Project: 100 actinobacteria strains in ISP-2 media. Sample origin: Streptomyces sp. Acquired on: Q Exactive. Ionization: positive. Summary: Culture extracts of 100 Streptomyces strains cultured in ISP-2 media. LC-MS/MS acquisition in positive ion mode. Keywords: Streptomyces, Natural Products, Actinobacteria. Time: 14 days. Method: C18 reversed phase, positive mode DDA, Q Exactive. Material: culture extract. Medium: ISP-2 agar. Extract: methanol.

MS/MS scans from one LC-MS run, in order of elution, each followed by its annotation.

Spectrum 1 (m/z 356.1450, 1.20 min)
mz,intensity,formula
106.050,999,C3H8NO3+
118.086,69,C5H12NO2+
129.066,46,C5H9N2O2+
141.054,37,
153.066,36,
159.065,34,
162.091,47,C10H12NO+
170.092,46,C7H12N3O2+
177.102,199,C10H13N2O+
178.086,38,
198.087,381,C8H12N3O3+
205.097,910,C11H13N2O2+
206.101,69,
210.076,171,C10H12NO4+
216.098,177,C8H14N3O4+
223.108,331,C11H15N2O3+
228.087,33,
233.092,332,C12H13N2O3+
242.077,39,
251.102,710,C12H15N2O4+
252.106,59,
274.118,97,C14H16N3O3+ (loss of CH6O4)
292.129,243,C14H18N3O4+ (loss of CH2O2 + H2O)
310.139,400,C14H20N3O5+ (loss of CH2O2)
311.143,38,
320.124,523,C15H18N3O5+ (loss of 2 H2O)
321.127,62,
338.134,591,C15H20N3O6+ (loss of H2O)
339.138,78,
356.145,41,C15H22N3O7+ (precursor)
-> Likely formula C15H21N3O7 ([M+H]+, ion C15H22N3O7+). Estimated probability 0.86.

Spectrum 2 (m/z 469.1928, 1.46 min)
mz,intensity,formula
105.066,748,C3H9N2O2+
114.055,40,
115.039,59,C5H7O3+
128.070,32,
132.065,71,C5H10NO3+
134.044,30,
156.066,38,
177.102,36,
183.076,999,C8H11N2O3+
184.060,176,C8H10NO4+
184.080,62,
201.087,305,C8H13N2O4+
202.071,111,C8H12NO5+
205.097,203,C11H13N2O2+
219.098,232,C8H15N2O5+
223.108,125,C11H15N2O3+
233.092,113,C12H13N2O3+
251.103,828,C12H15N2O4+
252.106,68,
274.119,71,C14H16N3O3+
292.130,57,C14H18N3O4+
302.113,204,C15H16N3O4+
310.139,35,
319.140,154,
320.124,146,C15H18N3O5+
337.152,148,
338.134,111,C15H20N3O6+
397.151,36,
415.161,102,C20H23N4O6+ (loss of 3 H2O)
416.143,36,
433.172,334,C20H25N4O7+ (loss of 2 H2O)
434.178,51,
-> Likely formula C20H28N4O9 ([M+H]+, ion C20H29N4O9+). Estimated probability 0.96.

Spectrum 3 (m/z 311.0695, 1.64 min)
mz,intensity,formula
101.023,58,C4H5O3+
128.032,33,
138.037,37,
152.016,43,C7H6NOS+
165.048,72,C8H9N2S+
178.032,32,
179.079,81,
194.027,848,C9H8NO2S+
195.031,53,
204.048,143,C11H10NOS+
206.027,46,C10H8NO2S+
211.053,350,C9H11N2O2S+
219.035,76,
220.043,98,C11H10NO2S+ (loss of C2H5NO3)
221.142,35,
225.084,54,
232.043,63,C12H10NO2S+ (loss of CH5NO3)
238.053,37,
247.053,62,C12H11N2O2S+ (loss of CH2O2 + H2O)
248.037,574,C12H10NO3S+ (loss of CH5NO2)
249.041,41,
249.069,85,C12H13N2O2S+ (loss of CH2O3)
265.064,76,C12H13N2O3S+ (loss of CH2O2)
275.048,36,
276.032,612,C13H10NO4S+ (loss of H2O + NH3)
277.036,64,
293.059,999,C13H13N2O4S+ (loss of H2O)
294.043,866,C13H12NO5S+ (loss of NH3)
294.107,35,
295.046,70,
311.069,310,C13H15N2O5S+ (precursor)
-> Likely formula C13H14N2O5S ([M+H]+, ion C13H15N2O5S+). Estimated probability 0.95.

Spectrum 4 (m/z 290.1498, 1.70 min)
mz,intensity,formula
106.050,999,C3H8NO3+
134.060,49,C8H8NO+
140.071,72,C7H10NO2+
151.087,75,C8H11N2O+
152.016,32,
152.071,609,C8H10NO2+
157.097,284,C7H13N2O2+
169.097,114,C8H13N2O2+
170.027,56,
200.094,49,
213.102,315,C13H13N2O+ (loss of C2H7NO2)
255.113,223,C15H15N2O2+ (loss of H2O + NH3)
272.124,93,
272.139,229,C15H18N3O2+ (loss of H2O)
290.150,678,C15H20N3O3+ (precursor)
-> Likely formula C15H19N3O3 ([M+H]+, ion C15H20N3O3+). Estimated probability 0.83.

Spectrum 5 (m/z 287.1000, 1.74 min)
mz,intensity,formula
116.071,21,C5H10NO2+
123.053,95,C4H8N2NaO+
123.080,10,
128.070,12,C6H10NO2+
128.107,10,
151.048,45,C5H8N2NaO2+
152.032,63,C5H7NNaO3+
159.042,16,C8H8NaO2+
169.058,54,C5H10N2NaO3+
228.063,9,
241.095,11,
242.079,40,C12H13NNaO3+ (loss of CH3NO)
246.074,113,C11H13NNaO4+ (loss of C2H3N)
269.089,16,C13H14N2NaO3+ (loss of H2O)
270.074,286,C13H13NNaO4+ (loss of NH3)
271.077,19,
287.100,999,C13H16N2NaO4+ (precursor)
-> [M+Na]+ of C13H16N2O4: Phenylacetylglutamine, NC(=O)CCC(NC(=O)Cc1ccccc1)C(=O)O. Estimated probability 0.92.
Structure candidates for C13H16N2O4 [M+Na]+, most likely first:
- Phenylacetylglutamine, NC(=O)CCC(NC(=O)Cc1ccccc1)C(=O)O, p=92%
- none of these, p=8%

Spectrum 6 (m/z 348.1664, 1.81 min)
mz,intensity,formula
120.081,10,
191.081,114,C10H11N2O2+
243.113,49,C14H15N2O2+
288.134,100,C15H18N3O3+ (loss of CH4N2O)
289.118,288,C15H17N2O4+ (loss of CH5N3)
290.121,25,
306.145,23,C15H20N3O4+ (loss of CH2N2)
330.156,12,C16H20N5O3+ (loss of H2O)
331.140,28,C16H19N4O4+ (loss of NH3)
348.166,999,C16H22N5O4+ (precursor)
-> Likely formula C16H21N5O4 ([M+H]+, ion C16H22N5O4+). Estimated probability 0.95.

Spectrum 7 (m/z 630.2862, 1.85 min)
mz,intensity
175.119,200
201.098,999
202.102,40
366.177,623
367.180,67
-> Unknown.

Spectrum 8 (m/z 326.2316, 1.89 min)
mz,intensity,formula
120.081,48,C8H10N+
122.060,183,C7H8NO+
191.116,66,
254.190,31,
272.201,754,C18H26NO+ (loss of 3 H2O)
273.204,91,
290.211,999,C18H28NO2+ (loss of 2 H2O)
291.215,128,
308.222,607,C18H30NO3+ (loss of H2O)
309.225,83,
326.232,969,C18H32NO4+ (precursor)
-> Likely formula C18H31NO4 ([M+H]+, ion C18H32NO4+). Estimated probability 0.98.
